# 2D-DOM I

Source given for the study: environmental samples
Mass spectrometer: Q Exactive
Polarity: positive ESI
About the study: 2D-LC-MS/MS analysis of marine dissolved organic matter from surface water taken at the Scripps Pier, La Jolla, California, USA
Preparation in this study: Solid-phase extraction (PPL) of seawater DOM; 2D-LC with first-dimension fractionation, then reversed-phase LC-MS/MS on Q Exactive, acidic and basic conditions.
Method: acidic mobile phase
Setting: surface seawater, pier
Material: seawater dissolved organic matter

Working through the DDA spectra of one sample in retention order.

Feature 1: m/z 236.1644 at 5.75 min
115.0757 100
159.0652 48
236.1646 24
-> Ion formula C14H22NO2+; adduct and structure open. (p = 0.99).
Assigned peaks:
115.0757 C6H11O2+ loss of C8H11N
236.1646 C14H22NO2+ (precursor)

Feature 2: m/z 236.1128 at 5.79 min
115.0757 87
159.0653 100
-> Ion formula C9H18NO6+; adduct and structure open. (p = 1.00).
Candidates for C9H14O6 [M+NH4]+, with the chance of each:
triacetin, CC(=O)OCC(COC(C)=O)OC(C)=O (41%)
not listed (59%)
Assigned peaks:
115.0757 C6H11O2+ loss of C3H7NO4
159.0653 C7H11O4+ loss of C2H7NO2

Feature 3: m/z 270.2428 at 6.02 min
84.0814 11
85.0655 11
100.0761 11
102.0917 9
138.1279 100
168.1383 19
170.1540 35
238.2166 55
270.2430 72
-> C16H32NO2+; most likely C16H31NO2 as [M+H]+. No structure assigned. (p = 0.84).
Assigned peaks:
84.0814 C5H10N+ loss of C11H22O2
85.0655 C5H9O+ loss of C11H23NO
100.0761 C5H10NO+ loss of C11H22O
102.0917 C5H12NO+ loss of C11H20O
138.1279 C9H16N+ loss of C7H16O2
168.1383 C10H18NO+ loss of C6H14O
170.1540 C10H20NO+ loss of C6H12O
238.2166 C15H28NO+ loss of CH4O
270.2430 C16H32NO2+ (precursor)

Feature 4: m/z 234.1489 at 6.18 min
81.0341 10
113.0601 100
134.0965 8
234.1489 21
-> Ion formula C14H20NO2+; adduct and structure open. (p = 1.00).
Assigned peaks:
81.0341 C5H5O+ loss of C9H15NO
113.0601 C6H9O2+ loss of C8H11N
134.0965 C9H12N+ loss of C5H8O2
234.1489 C14H20NO2+ (precursor)

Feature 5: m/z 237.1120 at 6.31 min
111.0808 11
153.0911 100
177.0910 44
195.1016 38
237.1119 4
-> C13H17O4+; most likely C13H16O4 as [M+H]+. No structure assigned. (p = 0.97).
Candidates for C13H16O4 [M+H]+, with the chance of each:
(3-acetyl-4-hydroxy-2,5,6-trimethylphenyl) acetate, CC(=O)Oc1c(C)c(C)c(O)c(C(C)=O)c1C (7%)
(4-acetyloxy-2,3,5-trimethylphenyl) acetate, CC(=O)Oc1cc(C)c(OC(C)=O)c(C)c1C (5%)
(2-acetyloxy-3,4,5-trimethylphenyl) acetate, CC(=O)Oc1cc(C)c(C)c(C)c1OC(C)=O (3%)
CC(=O)C(=CC=CC(C(C)=O)=C(C)O)C(C)=O (in silico) (3%)
not listed (82%)
Assigned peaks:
111.0808 C7H11O+ loss of C6H6O3
153.0911 C9H13O2+ loss of C4H4O2
177.0910 C11H13O2+ loss of C2H4O2
195.1016 C11H15O3+ loss of C2H2O
237.1119 C13H17O4+ (precursor)

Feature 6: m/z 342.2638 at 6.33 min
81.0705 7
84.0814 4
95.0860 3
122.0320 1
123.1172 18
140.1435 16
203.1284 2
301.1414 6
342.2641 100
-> Ion formula C19H36NO4+; adduct and structure open. Likely class: Fatty Acyls. (p = 1.00).
Assigned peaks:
81.0705 C6H9+
84.0814 C5H10N+
95.0860 C7H11+
123.1172 C9H15+
140.1435 C9H18N+
203.1284 C10H19O4+ loss of C9H17N
342.2641 C19H36NO4+ (precursor)

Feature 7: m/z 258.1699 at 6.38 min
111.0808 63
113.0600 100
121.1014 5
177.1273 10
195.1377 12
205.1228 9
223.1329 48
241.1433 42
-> Ion formula C13H24NO4+; adduct and structure open. (p = 1.00).
Assigned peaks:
111.0808 C7H11O+ loss of C6H13NO3
113.0600 C6H9O2+ loss of C7H15NO2
121.1014 C9H13+ loss of C4H11NO4
177.1273 C12H17O+ loss of CH7NO3
195.1377 C12H19O2+ loss of CH5NO2
205.1228 C13H17O2+ loss of 2 H2O + NH3
223.1329 C13H19O3+ loss of H2O + NH3
241.1433 C13H21O4+ loss of NH3

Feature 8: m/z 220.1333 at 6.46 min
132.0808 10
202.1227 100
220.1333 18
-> C13H18NO2+; most likely C13H17NO2 as [M+H]+. No structure assigned. (p = 0.95).
Candidates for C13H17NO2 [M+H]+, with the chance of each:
N-[4-(2-methylpropyl)phenyl]-2-oxopropanamide, CC(=O)C(=O)Nc1ccc(CC(C)C)cc1 (14%)
not listed (86%)
Assigned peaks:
132.0808 C9H10N+ loss of C4H8O2
202.1227 C13H16NO+ loss of H2O
220.1333 C13H18NO2+ (precursor)

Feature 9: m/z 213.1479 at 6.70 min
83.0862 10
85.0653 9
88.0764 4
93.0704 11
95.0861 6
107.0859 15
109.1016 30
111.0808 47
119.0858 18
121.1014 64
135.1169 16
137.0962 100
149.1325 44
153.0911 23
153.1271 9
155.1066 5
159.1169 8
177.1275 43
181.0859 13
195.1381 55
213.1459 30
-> C12H21O3+; most likely C12H20O3 as [M+H]+. No structure assigned. (p = 0.94).
Assigned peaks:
83.0862 C6H11+ loss of C6H10O3
85.0653 C5H9O+ loss of C7H12O2
93.0704 C7H9+ loss of C5H12O3
95.0861 C7H11+ loss of C5H10O3
107.0859 C8H11+ loss of C4H10O3
109.1016 C8H13+ loss of C4H8O3
111.0808 C7H11O+ loss of C5H10O2
119.0858 C9H11+ loss of C3H10O3
121.1014 C9H13+ loss of C3H8O3
135.1169 C10H15+ loss of C2H6O3
137.0962 C9H13O+ loss of C3H8O2
149.1325 C11H17+ loss of CH2O2 + H2O
153.0911 C9H13O2+ loss of C3H8O
153.1271 C10H17O+ loss of C2H4O2
155.1066 C9H15O2+ loss of C3H6O
159.1169 C12H15+ loss of 3 H2O
177.1275 C12H17O+ loss of 2 H2O
195.1381 C12H19O2+ loss of H2O

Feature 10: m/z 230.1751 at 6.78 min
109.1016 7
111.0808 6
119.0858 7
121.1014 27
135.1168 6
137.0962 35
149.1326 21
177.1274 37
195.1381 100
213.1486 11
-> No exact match. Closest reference: 2-((1S)-1-Hydroxypentyl)-4-methoxy-2,3-dihydropyran-6-one, CCCCC(O)C1CC(OC)=CC(=O)O1 ([M+NH4]+ 232.1543), shifted by -1.9793 (+CH2 -O). (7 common, 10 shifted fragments) That gives C12H20O3 ([M+NH4]+). The scaffold is a hypothesis.
Assigned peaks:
109.1016 C8H13+ loss of C4H11NO3
111.0808 C7H11O+ loss of C5H13NO2
119.0858 C9H11+ loss of C3H13NO3
121.1014 C9H13+ loss of C3H11NO3
135.1168 C10H15+ loss of C2H9NO3
137.0962 C9H13O+ loss of C3H11NO2
149.1326 C11H17+ loss of CH7NO3
177.1274 C12H17O+ loss of 2 H2O + NH3
195.1381 C12H19O2+ loss of H2O + NH3
213.1486 C12H21O3+ loss of NH3

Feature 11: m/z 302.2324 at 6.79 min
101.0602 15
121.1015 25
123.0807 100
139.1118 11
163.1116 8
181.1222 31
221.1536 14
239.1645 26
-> Ion formula C16H32NO4+; adduct and structure open. (p = 0.98).
Assigned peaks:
101.0602 C5H9O2+
121.1015 C9H13+ loss of C7H19NO4
123.0807 C8H11O+ loss of C8H21NO3
139.1118 C9H15O+ loss of C7H17NO3
163.1116 C11H15O+ loss of C5H17NO3
221.1536 C14H21O2+ loss of C2H11NO2
239.1645 C14H23O3+ loss of C2H9NO

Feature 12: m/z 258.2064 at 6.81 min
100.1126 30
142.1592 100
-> Ion formula C14H28NO3+; adduct and structure open. (p = 0.99).
Assigned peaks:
100.1126 C6H14N+ loss of C8H14O3
142.1592 C9H20N+ loss of C5H8O3

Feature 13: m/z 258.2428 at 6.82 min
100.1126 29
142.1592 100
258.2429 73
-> C15H32NO2+; most likely C15H31NO2 as [M+H]+. No structure assigned. (p = 0.93).
Assigned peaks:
100.1126 C6H14N+ loss of C9H18O2
142.1592 C9H20N+ loss of C6H12O2
258.2429 C15H32NO2+ (precursor)

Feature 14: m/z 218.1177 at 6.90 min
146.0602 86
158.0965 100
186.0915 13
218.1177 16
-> Ion formula C13H16NO2+; adduct and structure open. (p = 1.00).
Assigned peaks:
146.0602 C9H8NO+ loss of C4H8O
158.0965 C11H12N+ loss of C2H4O2
186.0915 C12H12NO+ loss of CH4O
218.1177 C13H16NO2+ (precursor)

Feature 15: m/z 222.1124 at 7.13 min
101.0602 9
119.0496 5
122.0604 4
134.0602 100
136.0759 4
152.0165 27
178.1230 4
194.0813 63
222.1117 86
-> Ion formula C12H16NO3+; adduct and structure open. (p = 1.00).
Assigned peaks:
101.0602 C5H9O2+ loss of C7H7NO
119.0496 C8H7O+ loss of C4H9NO2
122.0604 C7H8NO+ loss of C5H8O2
134.0602 C8H8NO+ loss of C4H8O2
136.0759 C8H10NO+ loss of C4H6O2
178.1230 C11H16NO+ loss of CO2
194.0813 C10H12NO3+ loss of C2H4
222.1117 C12H16NO3+ (precursor)

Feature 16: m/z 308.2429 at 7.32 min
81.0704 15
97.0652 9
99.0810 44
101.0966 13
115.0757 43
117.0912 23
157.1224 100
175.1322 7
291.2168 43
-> C15H34NO5+; most likely C15H30O5 as [M+NH4]+. No structure assigned. (p = 0.92).
Assigned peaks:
81.0704 C6H9+
97.0652 C6H9O+
99.0810 C6H11O+
101.0966 C6H13O+
115.0757 C6H11O2+ loss of C9H23NO3
117.0912 C6H13O2+ loss of C9H21NO3
157.1224 C9H17O2+ loss of C6H17NO3
291.2168 C15H31O5+ loss of NH3

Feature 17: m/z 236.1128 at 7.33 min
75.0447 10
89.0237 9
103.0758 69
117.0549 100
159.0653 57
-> C9H18NO6+; most likely C9H14O6 as [M+NH4]+. No structure assigned. (p = 0.95).
Assigned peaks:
75.0447 C3H7O2+ loss of C6H11NO4
89.0237 C3H5O3+ loss of C6H13NO3
103.0758 C5H11O2+ loss of C4H7NO4
117.0549 C5H9O3+ loss of C4H9NO3
159.0653 C7H11O4+ loss of C2H7NO2

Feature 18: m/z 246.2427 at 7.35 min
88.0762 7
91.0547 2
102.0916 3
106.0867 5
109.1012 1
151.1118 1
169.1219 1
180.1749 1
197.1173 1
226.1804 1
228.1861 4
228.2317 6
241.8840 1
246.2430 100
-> Ion formula C14H32NO2+; adduct and structure open. (p = 1.00).
Assigned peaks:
109.1012 C8H13+ loss of C6H19NO2
180.1749 C12H22N+ loss of C2H10O2
246.2430 C14H32NO2+ (precursor)

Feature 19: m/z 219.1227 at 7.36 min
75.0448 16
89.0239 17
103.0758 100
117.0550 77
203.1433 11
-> C10H19O5+; most likely C10H18O5 as [M+H]+. No structure assigned. (p = 0.96).
Candidates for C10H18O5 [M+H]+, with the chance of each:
diethyl 2-ethoxy-2-methylpropanedioate, CCOC(=O)C(C)(OCC)C(=O)OCC (8%)
ethyl 4,4-diethoxy-2-oxobutanoate, CCOC(=O)C(=O)CC(OCC)OCC (7%)
ethyl 4,4-diethoxy-3-oxobutanoate, CCOC(=O)CC(=O)C(OCC)OCC (4%)
not listed (81%)
Assigned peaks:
75.0448 C3H7O2+ loss of C7H12O3
89.0239 C3H5O3+ loss of C7H14O2
103.0758 C5H11O2+ loss of C5H8O3
117.0550 C5H9O3+ loss of C5H10O2

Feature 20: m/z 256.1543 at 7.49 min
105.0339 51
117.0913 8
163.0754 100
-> Ion formula C13H22NO4+; adduct and structure open. Likely class: Benzene and substituted derivatives. (p = 1.00).
Assigned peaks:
105.0339 C7H5O+ loss of C6H17NO3
117.0913 C6H13O2+ loss of C7H9NO2
163.0754 C10H11O2+ loss of C3H11NO2
